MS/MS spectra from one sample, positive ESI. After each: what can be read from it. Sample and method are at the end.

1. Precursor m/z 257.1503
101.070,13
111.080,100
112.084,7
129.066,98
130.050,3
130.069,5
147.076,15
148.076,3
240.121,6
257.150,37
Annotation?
Likely formula C12H20N2O4 ([M+H]+, ion C12H21N2O4+). RT 2.9 min.
Annotated peaks: 257.150 C12H21N2O4+ precursor; 240.121 C12H18NO4+ (NH3 lost); 147.076 C5H11N2O3+; 129.066 C5H9N2O2+; 111.080 C7H11O+; 101.070 C4H9N2O+
Possible structures for C12H20N2O4 [M+H]+ (probability): 0.30 N(2)-[(2E)-3-methylhex-2-enoyl]-glutamine, CCCC(C)=CC(=O)NC(CCC(N)=O)C(=O)O; 0.70 something else

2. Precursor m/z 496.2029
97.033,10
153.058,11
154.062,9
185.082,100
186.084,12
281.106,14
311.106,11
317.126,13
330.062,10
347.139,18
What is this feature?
Likely formula C20H30O13 ([M+NH4]+, ion C20H34NO13+). RT 2.3 min.
Annotated peaks: 185.082 C9H13O4+
Possible structures for C20H30O13 [M+NH4]+ (probability): 0.10 COc1cc(OC2OC(COC3OCC(O)C(O)C3O)C(O)C(O)C2O)cc(OC)c1OC; 0.90 something else

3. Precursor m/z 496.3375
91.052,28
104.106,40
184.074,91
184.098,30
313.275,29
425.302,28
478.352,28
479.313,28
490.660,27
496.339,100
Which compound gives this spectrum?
lysophosphatidylcholine; LPC 16:0; C24H50NO7P; [M+H]+. RT 6.0 min.
Annotated peaks: 496.339 C24H51NO7P+ precursor; 479.313 C24H48O7P+ (NH3 lost); 425.302 C21H46O6P+ (C3H5NO lost); 313.275 C19H37O3+; 184.098 C9H14NO3+; 184.074 C5H15NO4P+; 104.106 C5H14NO+

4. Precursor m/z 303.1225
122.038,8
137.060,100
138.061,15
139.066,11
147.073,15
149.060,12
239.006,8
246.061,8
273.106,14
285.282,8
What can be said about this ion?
The ion is C17H19O5+. RT 2.2 min.
Annotated peaks: 149.060 C9H9O2+; 137.060 C8H9O2+

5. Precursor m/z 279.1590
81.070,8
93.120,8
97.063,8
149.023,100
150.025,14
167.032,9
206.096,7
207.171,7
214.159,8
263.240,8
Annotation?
Likely formula C16H22O4 ([M+H]+, ion C16H23O4+). RT 6.5 min.
Annotated peaks: 149.023 C8H5O3+; 81.070 C6H9+
Possible structures for C16H22O4 [M+H]+ (probability): 0.15 Dibutyl phthalate, CCCCOC(=O)c1ccccc1C(=O)OCCCC; 0.06 2-O-butan-2-yl 1-O-butyl benzene-1,2-dicarboxylate, CCCCOC(=O)c1ccccc1C(=O)OC(C)CC; 0.04 Diisobutyl phthalate, CC(C)COC(=O)c1ccccc1C(=O)OCC(C)C; 0.03 Dibutyl terephthalate, CCCCOC(=O)c1ccc(C(=O)OCCCC)cc1; 0.03 Octyl hydrogen phthalate, CCCCCCCCOC(=O)c1ccccc1C(=O)O; 0.69 something else

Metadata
Organism: Homo sapiens
Instrument: maXis
Time: week 8
Treatment: personal products resumed
Clinical group: healthy
Material: skin swab, Armpit
Method: C18 positive ESI, maXis Q-TOF
Title: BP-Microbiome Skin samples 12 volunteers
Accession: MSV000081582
